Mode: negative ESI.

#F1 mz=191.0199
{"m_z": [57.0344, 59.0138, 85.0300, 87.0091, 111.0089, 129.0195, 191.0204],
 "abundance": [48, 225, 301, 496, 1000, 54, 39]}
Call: Neutral formula C6H8O7 ([M-H]-); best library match Citric acid, SMILES O=C(O)CC(O)(CC(=O)O)C(=O)O. No standard was run, so an isomer is possible. Class: Organic acids and derivatives / Carboxylic acids and derivatives. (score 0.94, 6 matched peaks). RT = 18.7 min Collision energy 40.
Peak formulas, by exact mass: m/z 57.0344 C3H5O- | m/z 59.0138 C2H3O2- acetate or sugar cross-ring ion | m/z 85.0300 C4H5O2- | m/z 87.0091 C3H3O3- | m/z 111.0089 C5H3O3- (loss of CH4O4) | m/z 129.0195 C5H5O4- (loss of CH2O3) | m/z 191.0204 C6H7O7- precursor

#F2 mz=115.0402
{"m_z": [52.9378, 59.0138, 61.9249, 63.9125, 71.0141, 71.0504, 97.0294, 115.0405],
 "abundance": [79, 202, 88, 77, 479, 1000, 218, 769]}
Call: The ion is C5H7O3-. RT = 18.8 min Collision energy 40.
Peak formulas, by exact mass: m/z 59.0138 C2H3O2- (loss of C3H4O) | m/z 71.0141 C3H3O2- (loss of C2H4O) | m/z 71.0504 C4H7O- (loss of CO2) | m/z 97.0294 C5H5O2- (loss of H2O) | m/z 115.0405 C5H7O3- precursor

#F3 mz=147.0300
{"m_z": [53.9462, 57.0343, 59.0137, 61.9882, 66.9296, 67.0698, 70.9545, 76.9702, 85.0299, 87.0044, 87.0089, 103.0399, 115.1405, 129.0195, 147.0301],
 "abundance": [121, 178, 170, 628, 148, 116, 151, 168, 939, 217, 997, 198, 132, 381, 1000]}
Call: The ion is C5H7O5-. RT = 18.8 min Collision energy 40.
Peak formulas, by exact mass: m/z 57.0343 C3H5O- (loss of C2H2O4) | m/z 59.0137 C2H3O2- (loss of C3H4O3) | m/z 85.0299 C4H5O2- (loss of CH2O3) | m/z 87.0089 C3H3O3- (loss of C2H4O2) | m/z 103.0399 C4H7O3- (loss of CO2) | m/z 129.0195 C5H5O4- (loss of H2O) | m/z 147.0301 C5H7O5- precursor

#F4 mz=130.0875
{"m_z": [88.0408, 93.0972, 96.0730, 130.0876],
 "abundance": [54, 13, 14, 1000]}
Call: The ion is C6H12NO2-. RT = 18.8 min Collision energy 40.
Peak formulas, by exact mass: m/z 88.0408 C3H6NO2- (loss of C3H6) | m/z 130.0876 C6H12NO2- precursor

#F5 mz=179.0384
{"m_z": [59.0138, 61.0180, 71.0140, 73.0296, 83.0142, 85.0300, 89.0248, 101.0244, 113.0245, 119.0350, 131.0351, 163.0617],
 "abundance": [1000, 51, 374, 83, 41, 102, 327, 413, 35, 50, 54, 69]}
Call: Ion C6H11O4S-, likely [M-H]- of C6H12O4S; structure open. Likely class: Organooxygen compounds. RT = 18.8 min Collision energy 40.
Ranked candidates for C6H12O4S [M-H]-: S5-methyl-5-thio-ribose, CSCC1OC(O)C(O)C1O 22% | 2-(hydroxymethyl)-5-methylsulfanyloxolane-3,4-diol, CSC1OC(CO)C(O)C1O 12% | 2-(hydroxymethyl)-5-sulfanyloxane-3,4-diol, OCC1OCC(S)C(O)C1O 3% | 2-(sulfanylmethyl)oxane-3,4,5-triol, OC1COC(CS)C(O)C1O (in silico) 3% | none of these 60%
Peak formulas, by exact mass: m/z 59.0138 C2H3O2- | m/z 71.0140 C3H3O2- | m/z 73.0296 C3H5O2- | m/z 83.0142 C4H3O2- (loss of C2H8O2S) | m/z 85.0300 C4H5O2- (loss of C2H6O2S) | m/z 89.0248 C3H5O3- (loss of C3H6OS) | m/z 101.0244 C4H5O3- (loss of C2H6OS) | m/z 119.0350 C4H7O4- (loss of C2H4S) | m/z 131.0351 C5H7O4- (loss of CH4S)

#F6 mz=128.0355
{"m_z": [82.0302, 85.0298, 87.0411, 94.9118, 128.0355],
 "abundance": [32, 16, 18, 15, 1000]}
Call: The ion is C5H6NO3-. RT = 18.9 min Collision energy 40.
Peak formulas, by exact mass: m/z 82.0302 C4H4NO- (loss of CH2O2) | m/z 85.0298 C4H5O2- (loss of HNCO) | m/z 128.0355 C5H6NO3- precursor

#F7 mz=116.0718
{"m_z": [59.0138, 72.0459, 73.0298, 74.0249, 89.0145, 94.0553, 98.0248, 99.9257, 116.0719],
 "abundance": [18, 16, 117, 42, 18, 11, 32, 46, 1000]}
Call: The ion is C5H10NO2-. Likely class: Carboxylic acids and derivatives. RT = 18.9 min Collision energy 40.
Peak formulas, by exact mass: m/z 59.0138 C2H3O2- (loss of C3H7N) | m/z 72.0459 C3H6NO- (loss of C2H4O) | m/z 73.0298 C3H5O2- (loss of C2H5N) | m/z 74.0249 C2H4NO2- (loss of C3H6) | m/z 116.0719 C5H10NO2- precursor

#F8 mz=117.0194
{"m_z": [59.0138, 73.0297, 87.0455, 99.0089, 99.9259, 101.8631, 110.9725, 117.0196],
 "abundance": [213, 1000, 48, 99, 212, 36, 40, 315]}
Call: The ion is C4H5O4-. RT = 18.9 min Collision energy 40.
Peak formulas, by exact mass: m/z 59.0138 C2H3O2- (loss of C2H2O2) | m/z 73.0297 C3H5O2- (loss of CO2) | m/z 99.0089 C4H3O3- (loss of H2O) | m/z 117.0196 C4H5O4- precursor

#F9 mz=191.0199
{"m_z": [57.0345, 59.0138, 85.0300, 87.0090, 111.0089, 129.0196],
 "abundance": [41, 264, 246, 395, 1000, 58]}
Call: Neutral formula C6H8O7 ([M-H]-); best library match Citric acid, SMILES O=C(O)CC(O)(CC(=O)O)C(=O)O. Regioisomers cannot be ruled out by MS2. Belongs to Organic acids and derivatives > Carboxylic acids and derivatives. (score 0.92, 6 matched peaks). RT = 18.9 min Collision energy 40.
Peak formulas, by exact mass: m/z 57.0345 C3H5O- | m/z 59.0138 C2H3O2- acetate or sugar cross-ring ion | m/z 85.0300 C4H5O2- | m/z 87.0090 C3H3O3- | m/z 111.0089 C5H3O3- (loss of CH4O4) | m/z 129.0196 C5H5O4- (loss of CH2O3)

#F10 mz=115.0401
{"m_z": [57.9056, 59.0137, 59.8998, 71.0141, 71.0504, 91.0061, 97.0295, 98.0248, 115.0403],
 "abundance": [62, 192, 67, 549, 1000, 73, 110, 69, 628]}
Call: The ion is C5H7O3-. RT = 19.0 min Collision energy 40.
Peak formulas, by exact mass: m/z 59.0137 C2H3O2- (loss of C3H4O) | m/z 71.0141 C3H3O2- (loss of C2H4O) | m/z 71.0504 C4H7O- (loss of CO2) | m/z 97.0295 C5H5O2- (loss of H2O) | m/z 115.0403 C5H7O3- precursor

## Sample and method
Organism or sample type: Mus musculus
Acquired on: Thermo Q Exactive Plus Orbitrap
Sample: material: bone marrow-derived macrophages; treatment: untreated; genotype: ApoE knockout; chromatography: HILIC; XBridge Amide (100 x 4.6mm, 3.5um)
Study: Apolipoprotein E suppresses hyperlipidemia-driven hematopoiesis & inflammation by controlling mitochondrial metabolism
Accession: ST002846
